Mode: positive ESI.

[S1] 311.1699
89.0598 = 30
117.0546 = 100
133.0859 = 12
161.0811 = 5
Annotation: Ion formula C13H27O8+; adduct and structure open. Class: Carboxylic acids and derivatives. Estimated probability 1.00. Elutes at 225 s.
Peaks:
- 89.0598 = C4H9O2+
- 117.0546 = C5H9O3+ (loss of C8H18O5)
- 133.0859 = C6H13O3+ (loss of C7H14O5)
- 161.0811 = C7H13O4+ (loss of C6H14O4)

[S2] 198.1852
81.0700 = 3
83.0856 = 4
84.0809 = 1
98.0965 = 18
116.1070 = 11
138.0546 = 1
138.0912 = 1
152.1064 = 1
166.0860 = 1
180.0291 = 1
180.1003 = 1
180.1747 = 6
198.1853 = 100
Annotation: Ion C12H24NO+, likely [M+H]+ of C12H23NO; structure open. Class: Organooxygen compounds. Estimated probability 0.98. Elutes at 226 s.
Peaks:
- 81.0700 = C6H9+ (loss of C6H15NO)
- 83.0856 = C6H11+ (loss of C6H13NO)
- 84.0809 = C5H10N+ (loss of C7H14O)
- 98.0965 = C6H12N+ (loss of C6H12O)
- 116.1070 = C6H14NO+ (loss of C6H10)
- 180.1747 = C12H22N+ (loss of H2O)
- 198.1853 = C12H24NO+ (precursor)
Ranked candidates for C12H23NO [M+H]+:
- 2-(cyclohexylamino)cyclohexan-1-ol, OC1CCCCC1NC1CCCCC1 0.45
- none of these 0.55

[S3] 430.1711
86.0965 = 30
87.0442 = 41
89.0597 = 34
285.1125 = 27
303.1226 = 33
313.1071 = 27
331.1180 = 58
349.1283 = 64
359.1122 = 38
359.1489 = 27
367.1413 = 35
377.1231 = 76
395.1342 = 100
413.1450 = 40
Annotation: Ion formula C19H28NO10+; adduct and structure open. Estimated probability 1.00. Elutes at 228 s.
Peaks:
- 87.0442 = C4H7O2+
- 89.0597 = C4H9O2+
- 285.1125 = C17H17O4+ (loss of C2H11NO6)
- 303.1226 = C17H19O5+ (loss of C2H9NO5)
- 313.1071 = C18H17O5+ (loss of CH11NO5)
- 331.1180 = C18H19O6+ (loss of CH9NO4)
- 349.1283 = C18H21O7+ (loss of CH7NO3)
- 359.1122 = C19H19O7+ (loss of H9NO3)
- 377.1231 = C19H21O8+ (loss of 2 H2O + NH3)
- 395.1342 = C19H23O9+ (loss of H2O + NH3)
- 413.1450 = C19H25O10+ (loss of NH3)

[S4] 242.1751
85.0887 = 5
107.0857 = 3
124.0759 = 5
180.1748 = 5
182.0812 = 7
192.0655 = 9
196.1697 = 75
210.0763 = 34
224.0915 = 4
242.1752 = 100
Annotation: Ion formula C13H24NO3+; adduct and structure open. Possibly formed in the source. Estimated probability 1.00. Elutes at 229 s.
Peaks:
- 107.0857 = C8H11+ (loss of C5H13NO3)
- 124.0759 = C7H10NO+ (loss of C6H14O2)
- 180.1748 = C12H22N+ (loss of CH2O3)
- 196.1697 = C12H22NO+ (loss of CH2O2)
- 242.1752 = C13H24NO3+ (precursor)

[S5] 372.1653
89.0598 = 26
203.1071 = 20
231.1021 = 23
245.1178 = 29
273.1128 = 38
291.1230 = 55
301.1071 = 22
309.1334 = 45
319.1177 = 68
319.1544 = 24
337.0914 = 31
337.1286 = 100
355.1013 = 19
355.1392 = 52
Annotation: Ion formula C17H26NO8+; adduct and structure open. Estimated probability 1.00. Elutes at 235 s.
Peaks:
- 89.0598 = C4H9O2+
- 203.1071 = C13H15O2+ (loss of C4H11NO6)
- 231.1021 = C14H15O3+ (loss of C3H11NO5)
- 245.1178 = C15H17O3+ (loss of C2H9NO5)
- 273.1128 = C16H17O4+ (loss of CH9NO4)
- 291.1230 = C16H19O5+ (loss of CH7NO3)
- 301.1071 = C17H17O5+ (loss of H9NO3)
- 309.1334 = C16H21O6+ (loss of CH5NO2)
- 319.1177 = C17H19O6+ (loss of 2 H2O + NH3)
- 337.1286 = C17H21O7+ (loss of H2O + NH3)
- 355.1392 = C17H23O8+ (loss of NH3)

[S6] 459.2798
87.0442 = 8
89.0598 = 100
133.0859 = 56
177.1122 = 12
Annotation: Ion formula C20H43O11+; adduct and structure open. Class: Organooxygen compounds. Estimated probability 0.99. Elutes at 245 s.
Peaks:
- 87.0442 = C4H7O2+
- 89.0598 = C4H9O2+
- 133.0859 = C6H13O3+
- 177.1122 = C8H17O4+

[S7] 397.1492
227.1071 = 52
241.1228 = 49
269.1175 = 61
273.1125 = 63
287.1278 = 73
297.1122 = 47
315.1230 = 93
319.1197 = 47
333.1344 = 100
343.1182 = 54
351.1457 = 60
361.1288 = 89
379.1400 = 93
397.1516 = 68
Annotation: Ion formula C19H25O9+; adduct and structure open. Estimated probability 1.00. Elutes at 247 s.
Peaks:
- 227.1071 = C15H15O2+ (loss of C4H10O7)
- 241.1228 = C16H17O2+ (loss of C3H8O7)
- 269.1175 = C17H17O3+ (loss of C2H8O6)
- 273.1125 = C16H17O4+ (loss of C3H8O5)
- 287.1278 = C17H19O4+ (loss of C2H6O5)
- 297.1122 = C18H17O4+ (loss of CH8O5)
- 315.1230 = C18H19O5+ (loss of CH6O4)
- 333.1344 = C18H21O6+ (loss of CH2O2 + H2O)
- 343.1182 = C19H19O6+ (loss of 3 H2O)
- 361.1288 = C19H21O7+ (loss of 2 H2O)
- 379.1400 = C19H23O8+ (loss of H2O)
- 397.1516 = C19H25O9+ (precursor)

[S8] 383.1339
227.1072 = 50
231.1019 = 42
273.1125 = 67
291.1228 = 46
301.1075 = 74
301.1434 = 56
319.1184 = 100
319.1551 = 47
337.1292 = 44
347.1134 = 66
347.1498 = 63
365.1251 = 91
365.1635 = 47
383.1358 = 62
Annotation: Ion formula C18H23O9+; adduct and structure open. Estimated probability 1.00. Elutes at 247 s.
Peaks:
- 227.1072 = C15H15O2+ (loss of C3H8O7)
- 231.1019 = C14H15O3+ (loss of C4H8O6)
- 273.1125 = C16H17O4+ (loss of C2H6O5)
- 291.1228 = C16H19O5+ (loss of C2H4O4)
- 301.1075 = C17H17O5+ (loss of CH6O4)
- 319.1184 = C17H19O6+ (loss of CH2O2 + H2O)
- 337.1292 = C17H21O7+ (loss of CH2O2)
- 347.1134 = C18H19O7+ (loss of 2 H2O)
- 383.1358 = C18H23O9+ (precursor)

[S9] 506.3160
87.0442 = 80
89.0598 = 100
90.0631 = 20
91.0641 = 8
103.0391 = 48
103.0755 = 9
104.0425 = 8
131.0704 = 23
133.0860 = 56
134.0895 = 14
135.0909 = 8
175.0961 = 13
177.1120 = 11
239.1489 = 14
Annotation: Ion C21H48NO12+, likely [M+NH4]+ of C21H44O12; structure open. Class: Organooxygen compounds. Estimated probability 0.92. Elutes at 257 s.
Peaks:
- 87.0442 = C4H7O2+
- 89.0598 = C4H9O2+
- 103.0391 = C4H7O3+
- 103.0755 = C5H11O2+
- 131.0704 = C6H11O3+
- 133.0860 = C6H13O3+
- 175.0961 = C8H15O4+
- 177.1120 = C8H17O4+
- 239.1489 = C10H23O6+

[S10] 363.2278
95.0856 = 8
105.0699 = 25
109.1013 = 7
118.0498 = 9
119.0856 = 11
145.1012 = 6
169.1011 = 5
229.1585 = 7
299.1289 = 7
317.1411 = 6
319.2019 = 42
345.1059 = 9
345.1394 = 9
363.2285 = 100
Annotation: Ion formula C20H31N2O4+; adduct and structure open. Estimated probability 0.92. Elutes at 258 s.
Peaks:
- 95.0856 = C7H11+
- 105.0699 = C8H9+
- 109.1013 = C8H13+
- 118.0498 = C4H8NO3+
- 119.0856 = C9H11+
- 145.1012 = C11H13+
- 169.1011 = C13H13+ (loss of C7H18N2O4)
- 229.1585 = C16H21O+ (loss of C4H10N2O3)
- 319.2019 = C18H27N2O3+ (loss of C2H4O)
- 363.2285 = C20H31N2O4+ (precursor)

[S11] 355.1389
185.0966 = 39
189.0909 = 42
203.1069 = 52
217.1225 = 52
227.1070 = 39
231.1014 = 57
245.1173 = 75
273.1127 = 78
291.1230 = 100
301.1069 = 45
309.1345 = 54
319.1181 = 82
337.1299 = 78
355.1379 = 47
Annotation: Ion C17H23O8+, likely [M+H]+ of C17H22O8; structure open. Estimated probability 0.93. Elutes at 259 s.
Peaks:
- 185.0966 = C13H13O+ (loss of C4H10O7)
- 189.0909 = C12H13O2+ (loss of C5H10O6)
- 203.1069 = C13H15O2+ (loss of C4H8O6)
- 217.1225 = C14H17O2+ (loss of C3H6O6)
- 227.1070 = C15H15O2+ (loss of C2H8O6)
- 231.1014 = C14H15O3+ (loss of C3H8O5)
- 245.1173 = C15H17O3+ (loss of C2H6O5)
- 273.1127 = C16H17O4+ (loss of CH6O4)
- 291.1230 = C16H19O5+ (loss of CH2O2 + H2O)
- 301.1069 = C17H17O5+ (loss of 3 H2O)
- 309.1345 = C16H21O6+ (loss of CH2O2)
- 319.1181 = C17H19O6+ (loss of 2 H2O)
- 355.1379 = C17H23O8+ (precursor)

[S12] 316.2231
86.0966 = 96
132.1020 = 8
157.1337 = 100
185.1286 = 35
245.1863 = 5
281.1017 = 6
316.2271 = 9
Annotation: Ion C15H30N3O4+, likely [M+H]+ of C15H29N3O4; structure open. Estimated probability 0.97. Elutes at 262 s.
Peaks:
- 86.0966 = C5H12N+
- 132.1020 = C6H14NO2+ (loss of C9H16N2O2)
- 157.1337 = C8H17N2O+ (loss of C7H13NO3)
- 185.1286 = C9H17N2O2+ (loss of C6H13NO2)
- 245.1863 = C12H25N2O3+ (loss of C3H5NO)
Ranked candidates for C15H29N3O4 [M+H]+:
- Leu-Ala-Leu, CC(C)CC(N)C(=O)NC(C)C(=O)NC(CC(C)C)C(=O)O 0.13
- none of these 0.87

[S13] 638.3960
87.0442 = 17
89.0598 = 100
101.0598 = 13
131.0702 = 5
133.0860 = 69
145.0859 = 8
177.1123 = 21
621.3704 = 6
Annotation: Ion C27H60NO15+, likely [M+NH4]+ of C27H56O15; structure open. Class: Glycerolipids. Estimated probability 0.96. Elutes at 264 s.
Peaks:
- 87.0442 = C4H7O2+
- 89.0598 = C4H9O2+
- 101.0598 = C5H9O2+
- 131.0702 = C6H11O3+
- 133.0860 = C6H13O3+
- 145.0859 = C7H13O3+
- 177.1123 = C8H17O4+
- 621.3704 = C27H57O15+ (loss of NH3)
Ranked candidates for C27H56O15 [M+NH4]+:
- OCCOCCOCCOCCOCCOCCOCCOCCOCCOCCOCCOCOCCOCCO 0.11
- OCCOCCOCCOCCOCCOCCOCC(O)COCCOCCOCCOCCOCCOCCO (in silico) 0.10
- none of these 0.79

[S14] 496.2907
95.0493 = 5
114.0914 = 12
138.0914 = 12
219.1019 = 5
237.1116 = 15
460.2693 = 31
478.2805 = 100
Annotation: Ion formula C26H42NO8+; adduct and structure open. Estimated probability 1.00. Elutes at 271 s.
Peaks:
- 95.0493 = C6H7O+
- 114.0914 = C6H12NO+
- 138.0914 = C8H12NO+
- 219.1019 = C13H15O3+
- 237.1116 = C13H17O4+
- 460.2693 = C26H38NO6+ (loss of 2 H2O)
- 478.2805 = C26H40NO7+ (loss of H2O)

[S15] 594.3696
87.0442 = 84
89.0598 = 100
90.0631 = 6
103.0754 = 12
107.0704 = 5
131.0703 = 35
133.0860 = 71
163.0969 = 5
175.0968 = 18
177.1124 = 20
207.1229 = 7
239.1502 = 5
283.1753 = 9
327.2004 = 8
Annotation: Ion C25H56NO14+, likely [M+NH4]+ of C25H52O14; structure open. Estimated probability 0.81. Elutes at 275 s.
Peaks:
- 87.0442 = C4H7O2+
- 89.0598 = C4H9O2+
- 103.0754 = C5H11O2+
- 107.0704 = C4H11O3+
- 131.0703 = C6H11O3+
- 133.0860 = C6H13O3+
- 163.0969 = C7H15O4+
- 175.0968 = C8H15O4+
- 177.1124 = C8H17O4+
- 207.1229 = C9H19O5+
- 283.1753 = C12H27O7+

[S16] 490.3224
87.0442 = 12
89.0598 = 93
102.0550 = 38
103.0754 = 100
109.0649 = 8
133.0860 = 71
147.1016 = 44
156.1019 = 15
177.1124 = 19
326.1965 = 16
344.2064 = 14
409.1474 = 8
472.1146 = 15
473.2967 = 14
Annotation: Ion formula C21H48NO11+; adduct and structure open. Class: Organooxygen compounds. Estimated probability 1.00. Elutes at 280 s.
Peaks:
- 87.0442 = C4H7O2+
- 89.0598 = C4H9O2+
- 103.0754 = C5H11O2+
- 109.0649 = C7H9O+
- 133.0860 = C6H13O3+
- 147.1016 = C7H15O3+
- 156.1019 = C8H14NO2+
- 177.1124 = C8H17O4+
- 473.2967 = C21H45O11+ (loss of NH3)

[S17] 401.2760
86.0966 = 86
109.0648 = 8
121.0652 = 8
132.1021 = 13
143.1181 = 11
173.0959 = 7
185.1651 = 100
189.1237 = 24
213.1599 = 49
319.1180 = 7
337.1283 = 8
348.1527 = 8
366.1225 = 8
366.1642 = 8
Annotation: Ion C19H37N4O5+, likely [M+H]+ of C19H36N4O5; structure open. Class: Polypeptides. Estimated probability 0.94. Elutes at 281 s.
Peaks:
- 86.0966 = C5H12N+
- 109.0648 = C7H9O+
- 121.0652 = C8H9O+
- 132.1021 = C6H14NO2+
- 143.1181 = C7H15N2O+
- 173.0959 = C12H13O+
- 185.1651 = C10H21N2O+
- 189.1237 = C8H17N2O3+
- 213.1599 = C11H21N2O2+ (loss of C8H16N2O3)

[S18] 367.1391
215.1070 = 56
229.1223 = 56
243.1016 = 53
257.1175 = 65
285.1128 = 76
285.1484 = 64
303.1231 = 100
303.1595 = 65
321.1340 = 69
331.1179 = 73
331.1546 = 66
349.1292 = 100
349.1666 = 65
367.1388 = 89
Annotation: Ion C18H23O8+, likely [M+H]+ of C18H22O8; structure open. Estimated probability 0.89. Elutes at 285 s.
Peaks:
- 215.1070 = C14H15O2+ (loss of C4H8O6)
- 229.1223 = C15H17O2+ (loss of C3H6O6)
- 243.1016 = C15H15O3+ (loss of C3H8O5)
- 257.1175 = C16H17O3+ (loss of C2H6O5)
- 285.1128 = C17H17O4+ (loss of CH6O4)
- 303.1231 = C17H19O5+ (loss of CH2O2 + H2O)
- 321.1340 = C17H21O6+ (loss of CH2O2)
- 331.1179 = C18H19O6+ (loss of 2 H2O)
- 349.1292 = C18H21O7+ (loss of H2O)
- 367.1388 = C18H23O8+ (precursor)

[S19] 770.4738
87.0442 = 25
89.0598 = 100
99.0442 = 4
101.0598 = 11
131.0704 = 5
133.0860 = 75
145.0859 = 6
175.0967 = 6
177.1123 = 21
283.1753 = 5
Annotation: Ion C33H72NO18+, likely [M+NH4]+ of C33H68O18; structure open. Estimated probability 0.90. Elutes at 287 s.
Peaks:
- 87.0442 = C4H7O2+
- 89.0598 = C4H9O2+
- 99.0442 = C5H7O2+
- 101.0598 = C5H9O2+
- 131.0704 = C6H11O3+
- 133.0860 = C6H13O3+
- 145.0859 = C7H13O3+
- 175.0967 = C8H15O4+
- 177.1123 = C8H17O4+
- 283.1753 = C12H27O7+
Ranked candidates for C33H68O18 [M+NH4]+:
- OCCOCCOCCOCCOCCOCC(COCCOCCOCCOCCOCCO)OCCOCCOCCOCCOCCO 0.13
- none of these 0.87

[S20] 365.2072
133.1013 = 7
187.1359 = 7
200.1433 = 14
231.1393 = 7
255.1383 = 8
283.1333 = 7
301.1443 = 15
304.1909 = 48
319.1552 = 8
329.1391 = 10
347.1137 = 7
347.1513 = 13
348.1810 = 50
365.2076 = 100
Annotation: The ion is best explained as C19H29N2O5+. Elutes at 292 s.
Peaks:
- 133.1013 = C10H13+
- 187.1359 = C13H17N+•
- 200.1433 = C14H18N+ (loss of C5H11NO5)
- 255.1383 = C17H19O2+ (loss of C2H10N2O3)
- 283.1333 = C18H19O3+ (loss of CH10N2O2)
- 301.1443 = C18H21O4+ (loss of CH8N2O)
- 304.1909 = C18H26NO3+ (loss of CH3NO2)
- 319.1552 = C18H23O5+ (loss of CH6N2)
- 348.1810 = C19H26NO5+ (loss of NH3)
- 365.2076 = C19H29N2O5+ (precursor)

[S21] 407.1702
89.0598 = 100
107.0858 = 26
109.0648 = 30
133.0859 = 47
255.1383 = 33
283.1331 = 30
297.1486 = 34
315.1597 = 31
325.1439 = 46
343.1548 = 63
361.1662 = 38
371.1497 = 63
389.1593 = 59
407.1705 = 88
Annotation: Ion formula C21H27O8+; adduct and structure open. Estimated probability 1.00. Elutes at 313 s.
Peaks:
- 89.0598 = C4H9O2+
- 107.0858 = C8H11+
- 109.0648 = C7H9O+
- 133.0859 = C6H13O3+
- 255.1383 = C17H19O2+ (loss of C4H8O6)
- 283.1331 = C18H19O3+ (loss of C3H8O5)
- 297.1486 = C19H21O3+ (loss of C2H6O5)
- 315.1597 = C19H23O4+ (loss of C2H4O4)
- 325.1439 = C20H21O4+ (loss of CH6O4)
- 343.1548 = C20H23O5+ (loss of CH2O2 + H2O)
- 371.1497 = C21H23O6+ (loss of 2 H2O)
- 389.1593 = C21H25O7+ (loss of H2O)
- 407.1705 = C21H27O8+ (precursor)

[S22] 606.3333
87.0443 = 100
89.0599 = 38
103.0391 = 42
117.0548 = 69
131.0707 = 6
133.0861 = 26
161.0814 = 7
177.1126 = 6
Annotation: Ion C25H52NO15+, likely [M+NH4]+ of C25H48O15; structure open. Estimated probability 0.95. Elutes at 315 s.
Peaks:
- 87.0443 = C4H7O2+
- 89.0599 = C4H9O2+
- 103.0391 = C4H7O3+
- 117.0548 = C5H9O3+
- 131.0707 = C6H11O3+
- 133.0861 = C6H13O3+
- 161.0814 = C7H13O4+
- 177.1126 = C8H17O4+

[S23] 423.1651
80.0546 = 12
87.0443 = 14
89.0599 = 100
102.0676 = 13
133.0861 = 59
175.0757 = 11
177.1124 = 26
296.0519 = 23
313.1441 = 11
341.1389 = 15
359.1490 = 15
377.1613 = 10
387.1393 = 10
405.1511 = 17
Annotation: Tentative composition C21H27O9+. Estimated probability 0.74. Elutes at 315 s.
Peaks:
- 87.0443 = C4H7O2+
- 89.0599 = C4H9O2+
- 133.0861 = C6H13O3+
- 175.0757 = C11H11O2+
- 177.1124 = C8H17O4+
- 296.0519 = C13H12O8+•
- 313.1441 = C19H21O4+ (loss of C2H6O5)
- 341.1389 = C20H21O5+ (loss of CH6O4)
- 359.1490 = C20H23O6+ (loss of CH2O2 + H2O)

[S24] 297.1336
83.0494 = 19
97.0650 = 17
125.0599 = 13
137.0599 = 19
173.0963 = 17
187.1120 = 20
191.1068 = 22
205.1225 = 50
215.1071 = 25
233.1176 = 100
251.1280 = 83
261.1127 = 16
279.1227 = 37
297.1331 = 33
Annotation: Level 3: related to the [M+H]+ ion of a known compound, CC(C(=O)O)=C1CCC2(C)CCC(=O)C(C)C2C1=O, with +O2 (+31.9898 Da). Formula C15H20O6, [M+H]+. The formula is firmer than the structure. Elutes at 320 s.
Peaks:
- 83.0494 = C5H7O+
- 97.0650 = C6H9O+
- 125.0599 = C7H9O2+ (loss of C8H12O4)
- 137.0599 = C8H9O2+ (loss of C7H12O4)
- 173.0963 = C12H13O+ (loss of C3H8O5)
- 191.1068 = C12H15O2+ (loss of C3H6O4)
- 205.1225 = C13H17O2+ (loss of C2H4O4)
- 215.1071 = C14H15O2+ (loss of CH6O4)
- 233.1176 = C14H17O3+ (loss of CH2O2 + H2O)
- 251.1280 = C14H19O4+ (loss of CH2O2)
- 261.1127 = C15H17O4+ (loss of 2 H2O)
- 279.1227 = C15H19O5+ (loss of H2O)
- 297.1331 = C15H21O6+ (precursor)

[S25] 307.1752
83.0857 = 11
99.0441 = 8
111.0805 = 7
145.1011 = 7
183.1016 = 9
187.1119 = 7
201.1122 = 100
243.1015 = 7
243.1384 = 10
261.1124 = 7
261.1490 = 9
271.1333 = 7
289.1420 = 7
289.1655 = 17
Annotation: Ion C14H27O7+, likely [M+H]+ of C14H26O7; structure open. Estimated probability 0.96. Elutes at 320 s.
Peaks:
- 83.0857 = C6H11+
- 99.0441 = C5H7O2+
- 111.0805 = C7H11O+ (loss of C7H16O6)
- 145.1011 = C11H13+ (loss of C3H14O7)
- 187.1119 = C13H15O+ (loss of CH12O6)
- 201.1122 = C10H17O4+ (loss of C4H10O3)
- 289.1655 = C14H25O6+ (loss of H2O)

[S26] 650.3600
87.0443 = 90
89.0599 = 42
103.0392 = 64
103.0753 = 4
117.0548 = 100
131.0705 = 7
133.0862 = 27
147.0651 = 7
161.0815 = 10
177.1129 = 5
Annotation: Ion C27H56NO16+, likely [M+NH4]+ of C27H52O16; structure open. Class: Carboxylic acids and derivatives. Estimated probability 0.96. Elutes at 322 s.
Peaks:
- 87.0443 = C4H7O2+
- 89.0599 = C4H9O2+
- 103.0392 = C4H7O3+
- 103.0753 = C5H11O2+
- 117.0548 = C5H9O3+
- 131.0705 = C6H11O3+
- 133.0862 = C6H13O3+
- 147.0651 = C6H11O4+
- 161.0815 = C7H13O4+
- 177.1129 = C8H17O4+
Ranked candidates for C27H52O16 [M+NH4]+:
- COC(=O)COCCOCCOCCOCCOCCOCCOCCOCCOCCOCCOCCOCC(=O)O 0.30
- none of these 0.70

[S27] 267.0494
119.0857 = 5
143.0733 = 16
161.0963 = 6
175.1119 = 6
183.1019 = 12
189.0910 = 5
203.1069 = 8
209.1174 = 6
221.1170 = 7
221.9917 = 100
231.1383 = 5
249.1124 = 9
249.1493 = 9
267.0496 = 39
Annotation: Ion C12H16BrN2+, likely [M+H]+ of C12H15BrN2; structure open. Class: Indoles and derivatives. Estimated probability 0.97. Elutes at 325 s.
Peaks:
- 119.0857 = C9H11+ (loss of C3H5BrN2)
- 143.0733 = C10H9N+•
- 221.9917 = C10H9BrN+ (loss of C2H7N)
- 267.0496 = C12H16BrN2+ (precursor)

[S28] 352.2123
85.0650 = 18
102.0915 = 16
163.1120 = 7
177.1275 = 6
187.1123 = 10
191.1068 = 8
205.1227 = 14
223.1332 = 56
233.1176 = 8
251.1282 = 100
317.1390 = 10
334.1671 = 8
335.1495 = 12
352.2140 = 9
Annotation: Ion formula C19H30NO5+; adduct and structure open. Estimated probability 1.00. Elutes at 328 s.
Peaks:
- 85.0650 = C5H9O+
- 163.1120 = C11H15O+ (loss of C8H15NO4)
- 177.1275 = C12H17O+ (loss of C7H13NO4)
- 187.1123 = C13H15O+ (loss of C6H15NO4)
- 191.1068 = C12H15O2+ (loss of C7H15NO3)
- 205.1227 = C13H17O2+ (loss of C6H13NO3)
- 223.1332 = C13H19O3+ (loss of C6H11NO2)
- 233.1176 = C14H17O3+ (loss of C5H13NO2)
- 251.1282 = C14H19O4+ (loss of C5H11NO)
- 352.2140 = C19H30NO5+ (precursor)

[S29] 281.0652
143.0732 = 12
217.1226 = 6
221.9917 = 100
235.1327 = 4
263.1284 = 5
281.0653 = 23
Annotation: Ion formula C13H18BrN2+; adduct and structure open. Estimated probability 0.99. Elutes at 331 s.
Peaks:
- 143.0732 = C10H9N+•
- 221.9917 = C10H9BrN+ (loss of C3H9N)
- 281.0653 = C13H18BrN2+ (precursor)
Ranked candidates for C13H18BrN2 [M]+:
- 2-(5-bromo-1H-indol-3-yl)ethyl-trimethylazanium, C[N+](C)(C)CCc1c[nH]c2ccc(Br)cc12 0.07
- C[N+](C)(C)CCc1c[nH]c2cc(Br)ccc12 (in silico) 0.06
- none of these 0.87

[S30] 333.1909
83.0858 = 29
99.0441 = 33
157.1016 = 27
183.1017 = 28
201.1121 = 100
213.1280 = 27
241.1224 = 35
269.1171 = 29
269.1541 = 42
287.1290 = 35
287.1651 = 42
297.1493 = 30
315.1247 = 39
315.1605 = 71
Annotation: Ion formula C16H29O7+; adduct and structure open. This ion alone may not settle the call. Estimated probability 0.96. Elutes at 334 s.
Peaks:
- 83.0858 = C6H11+
- 99.0441 = C5H7O2+
- 157.1016 = C12H13+ (loss of C4H16O7)
- 183.1017 = C10H15O3+ (loss of C6H14O4)
- 201.1121 = C10H17O4+ (loss of C6H12O3)
- 213.1280 = C15H17O+ (loss of CH12O6)

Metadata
Source given for the study: environmental samples
Instrument: Q Exactive
Preparation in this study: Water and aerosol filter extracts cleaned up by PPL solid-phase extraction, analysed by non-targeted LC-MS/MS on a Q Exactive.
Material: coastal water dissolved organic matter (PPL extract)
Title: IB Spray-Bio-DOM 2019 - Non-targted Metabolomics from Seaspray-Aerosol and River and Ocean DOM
